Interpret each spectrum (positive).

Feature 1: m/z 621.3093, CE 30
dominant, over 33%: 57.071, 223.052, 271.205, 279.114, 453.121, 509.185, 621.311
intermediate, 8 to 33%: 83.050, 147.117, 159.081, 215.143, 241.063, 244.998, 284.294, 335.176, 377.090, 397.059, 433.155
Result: Ion C33H51O7P2+, likely [M+H]+ of C33H50O7P2; structure open. (p = 0.92). tR 2.4 min.
Fragment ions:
- m/z 57.071 C4H9+
- m/z 83.050 C5H7O+
- m/z 147.117 C11H15+
- m/z 159.081 C11H11O+
- m/z 223.052 C11H12O3P+
- m/z 241.063 C11H14O4P+
- m/z 244.998 C5H11O7P2+
- m/z 335.176 C12H33O6P2+
- m/z 433.155 C19H31O7P2+
- m/z 509.185 C25H35O7P2+
- m/z 621.311 C33H51O7P2+ precursor
Possible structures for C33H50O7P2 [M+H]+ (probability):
- CC(C)(C)c1ccc(OP2OCC3(CO2)COP(=O)(Oc2ccc(C(C)(C)C)cc2C(C)(C)C)OC3)c(C(C)(C)C)c1, p=0.30
- CC(C)(C)c1ccc(OP2(=O)OCC3(CO2)COP(=O)(c2ccc(C(C)(C)C)cc2C(C)(C)C)OC3)c(C(C)(C)C)c1 (in silico), p=0.04
- not listed, p=0.66

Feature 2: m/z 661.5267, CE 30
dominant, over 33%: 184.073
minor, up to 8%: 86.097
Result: [M+H]+ of SM 31:1;O2, C36H73N2O6P (rule-based lipid annotation). Sum composition; the individual chains are not resolved. tR 2.4 min.
Fragment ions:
- m/z 86.097 C5H12N+
- m/z 184.073 C5H15NO4P+

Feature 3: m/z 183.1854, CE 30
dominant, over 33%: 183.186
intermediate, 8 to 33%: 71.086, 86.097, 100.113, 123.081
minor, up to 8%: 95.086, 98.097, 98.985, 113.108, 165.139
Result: Composition C11H23N2+; not identified further. (p = 0.95). tR 2.4 min.
Fragment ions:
- m/z 71.086 C5H11+
- m/z 86.097 C5H12N+ (loss of C6H11N)
- m/z 95.086 C7H11+ (loss of C4H12N2)
- m/z 98.097 C6H12N+ (loss of C5H11N)
- m/z 100.113 C6H14N+ (loss of C5H9N)
- m/z 113.108 C6H13N2+ (loss of C5H10)
- m/z 183.186 C11H23N2+ precursor
Possible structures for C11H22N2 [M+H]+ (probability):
- N,N'-dipentylmethanediimine, CCCCCN=C=NCCCCC, p=0.10
- not listed, p=0.90

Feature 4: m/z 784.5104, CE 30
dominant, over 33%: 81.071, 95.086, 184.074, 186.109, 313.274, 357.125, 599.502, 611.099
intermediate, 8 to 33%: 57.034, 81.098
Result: Lipid: PS 36:4 (C42H74NO10P, [M+H]+). Only the total of carbons and double bonds is known. tR 2.4 min.
Fragment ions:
- m/z 57.034 C3H5O+
- m/z 81.071 C6H9+
- m/z 95.086 C7H11+
- m/z 313.274 C19H37O3+

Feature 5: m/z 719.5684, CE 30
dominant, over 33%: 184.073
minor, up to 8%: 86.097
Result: Ion C39H80N2O7P+, likely [M+H]+ of C39H79N2O7P; structure open. (p = 0.91). tR 2.4 min.
Fragment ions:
- m/z 86.097 C5H12N+
- m/z 184.073 C5H15NO4P+

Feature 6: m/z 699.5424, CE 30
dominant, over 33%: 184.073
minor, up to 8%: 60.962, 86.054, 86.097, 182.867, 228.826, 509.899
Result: sphingomyelin; SM 34:3;O2; C39H75N2O6P; [M+H]+. tR 2.4 min.
Fragment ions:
- m/z 86.097 C5H12N+
- m/z 184.073 C5H15NO4P+

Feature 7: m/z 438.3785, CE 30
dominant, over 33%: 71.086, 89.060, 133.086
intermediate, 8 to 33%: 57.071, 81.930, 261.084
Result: Ion C23H52NO6+, likely [M+NH4]+ of C23H48O6; structure open. (p = 0.94). tR 2.4 min.
Fragment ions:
- m/z 57.071 C4H9+
- m/z 71.086 C5H11+
Possible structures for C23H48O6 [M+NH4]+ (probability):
- 2-[2-[2-[2-(2-tridecoxyethoxy)ethoxy]ethoxy]ethoxy]ethanol, CCCCCCCCCCCCCOCCOCCOCCOCCOCCO, p=0.28
- not listed, p=0.72

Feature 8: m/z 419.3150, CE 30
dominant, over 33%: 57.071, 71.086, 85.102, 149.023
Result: Formula C26H42O4 ([M+H]+), rings plus double bonds: 6. No structure assigned. tR 2.5 min.
Fragment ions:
- m/z 57.071 C4H9+
- m/z 71.086 C5H11+
- m/z 85.102 C6H13+
- m/z 149.023 C8H5O3+

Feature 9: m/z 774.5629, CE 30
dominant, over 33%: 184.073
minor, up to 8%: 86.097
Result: Composition C42H81NO9P+; not identified further. Likely class: Glycerophospholipids. (p = 0.95). tR 2.5 min.
Fragment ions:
- m/z 86.097 C5H12N+
- m/z 184.073 C5H15NO4P+

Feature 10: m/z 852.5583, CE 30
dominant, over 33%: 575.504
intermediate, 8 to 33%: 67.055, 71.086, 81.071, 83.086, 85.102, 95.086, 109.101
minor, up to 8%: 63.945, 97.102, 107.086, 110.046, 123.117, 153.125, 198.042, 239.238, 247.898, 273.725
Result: Lipid: PI 34:2 (C43H79O13P, [M+NH4]+). Sum composition; the individual chains are not resolved. tR 2.5 min.
Fragment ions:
- m/z 67.055 C5H7+
- m/z 71.086 C5H11+
- m/z 81.071 C6H9+
- m/z 83.086 C6H11+
- m/z 85.102 C6H13+
- m/z 95.086 C7H11+
- m/z 97.102 C7H13+
- m/z 107.086 C8H11+
- m/z 109.101 C8H13+
- m/z 110.046 C2H8NO4+
- m/z 123.117 C9H15+
- m/z 239.238 C16H31O+
- m/z 575.504 C37H67O4+

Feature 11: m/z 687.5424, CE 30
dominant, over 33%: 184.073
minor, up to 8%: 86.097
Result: Level 3: SM 33:2;O2 | C38H75N2O6P | [M+H]+. Sum composition; the individual chains are not resolved. tR 2.5 min.
Fragment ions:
- m/z 86.097 C5H12N+
- m/z 184.073 C5H15NO4P+

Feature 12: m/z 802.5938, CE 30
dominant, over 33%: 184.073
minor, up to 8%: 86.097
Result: Lipid PC 36:2;O (C44H84NO9P, [M+H]+); chains and positions are not fixed. (p = 0.92). tR 2.5 min.
Fragment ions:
- m/z 86.097 C5H12N+
- m/z 184.073 C5H15NO4P+

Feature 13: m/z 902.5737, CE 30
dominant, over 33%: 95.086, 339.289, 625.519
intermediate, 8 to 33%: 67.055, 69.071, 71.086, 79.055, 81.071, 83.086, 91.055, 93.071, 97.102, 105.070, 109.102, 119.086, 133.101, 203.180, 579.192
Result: Lipid: PI 38:5 (C47H81O13P, [M+NH4]+). Only the total of carbons and double bonds is known. tR 2.5 min.
Fragment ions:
- m/z 67.055 C5H7+
- m/z 69.071 C5H9+
- m/z 71.086 C5H11+
- m/z 79.055 C6H7+
- m/z 81.071 C6H9+
- m/z 83.086 C6H11+
- m/z 91.055 C7H7+
- m/z 93.071 C7H9+
- m/z 95.086 C7H11+
- m/z 97.102 C7H13+
- m/z 105.070 C8H9+
- m/z 109.102 C8H13+
- m/z 119.086 C9H11+
- m/z 133.101 C10H13+
- m/z 203.180 C15H23+
- m/z 339.289 C21H39O3+

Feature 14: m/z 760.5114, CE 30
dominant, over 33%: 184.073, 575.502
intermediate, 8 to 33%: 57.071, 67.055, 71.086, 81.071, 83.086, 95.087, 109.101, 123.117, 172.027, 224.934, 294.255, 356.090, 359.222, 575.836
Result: Fragments are those of a phosphatidylserine. Mass fits PS 34:2, C40H74NO10P, as [M+H]+. tR 2.5 min.
Fragment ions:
- m/z 57.071 C4H9+
- m/z 67.055 C5H7+
- m/z 71.086 C5H11+
- m/z 81.071 C6H9+
- m/z 83.086 C6H11+
- m/z 95.087 C7H11+
- m/z 109.101 C8H13+
- m/z 123.117 C9H15+
- m/z 356.090 C15H19NO7P+

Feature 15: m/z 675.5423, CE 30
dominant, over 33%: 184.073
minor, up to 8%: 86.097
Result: SM 32:1;O2, C37H75N2O6P, [M+H]+; sphingomyelin by its class-specific fragments. tR 2.5 min.
Fragment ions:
- m/z 86.097 C5H12N+
- m/z 184.073 C5H15NO4P+

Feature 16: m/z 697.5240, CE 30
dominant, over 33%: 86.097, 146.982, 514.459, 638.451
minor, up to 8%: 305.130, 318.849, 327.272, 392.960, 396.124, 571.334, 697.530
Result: Lipid SM 32:1;O2 (C37H75N2O6P, [M+Na]+); chains and positions are not fixed. (p = 0.96). tR 2.5 min.
Fragment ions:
- m/z 86.097 C5H12N+
- m/z 146.982 C2H5NaO4P+
- m/z 514.459 C32H61NNaO2+
- m/z 697.530 C37H75N2NaO6P+ precursor

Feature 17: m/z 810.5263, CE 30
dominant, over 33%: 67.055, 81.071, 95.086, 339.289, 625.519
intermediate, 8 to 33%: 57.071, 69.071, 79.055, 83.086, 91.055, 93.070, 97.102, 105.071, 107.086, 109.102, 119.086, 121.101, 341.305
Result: Level 3: PS 38:5 | C44H76NO10P | [M+H]+. Only the total of carbons and double bonds is known. tR 2.5 min.
Fragment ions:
- m/z 57.071 C4H9+
- m/z 67.055 C5H7+
- m/z 69.071 C5H9+
- m/z 79.055 C6H7+
- m/z 81.071 C6H9+
- m/z 83.086 C6H11+
- m/z 91.055 C7H7+
- m/z 93.070 C7H9+
- m/z 95.086 C7H11+
- m/z 97.102 C7H13+
- m/z 105.071 C8H9+
- m/z 107.086 C8H11+
- m/z 109.102 C8H13+
- m/z 119.086 C9H11+
- m/z 121.101 C9H13+
- m/z 339.289 C21H39O3+

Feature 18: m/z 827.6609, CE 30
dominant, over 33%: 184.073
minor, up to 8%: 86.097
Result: Unknown. tR 2.5 min.

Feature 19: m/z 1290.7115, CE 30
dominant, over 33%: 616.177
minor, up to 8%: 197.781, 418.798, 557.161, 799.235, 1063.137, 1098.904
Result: No annotation. tR 2.5 min.

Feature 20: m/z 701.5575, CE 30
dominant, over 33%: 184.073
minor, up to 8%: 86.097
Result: sphingomyelin; SM 34:2;O2; C39H77N2O6P; [M+H]+. tR 2.5 min.
Fragment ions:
- m/z 86.097 C5H12N+
- m/z 184.073 C5H15NO4P+

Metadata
Source: Homo sapiens
Mass spectrometer: Thermo Q Exactive Orbitrap
Clinical group: maple syrup urine disease
Material: whole blood
Extract: methanol
Method: reversed-phase C18, positive mode
Run details: sample source: Whole blood; disease state: MSUD
Project: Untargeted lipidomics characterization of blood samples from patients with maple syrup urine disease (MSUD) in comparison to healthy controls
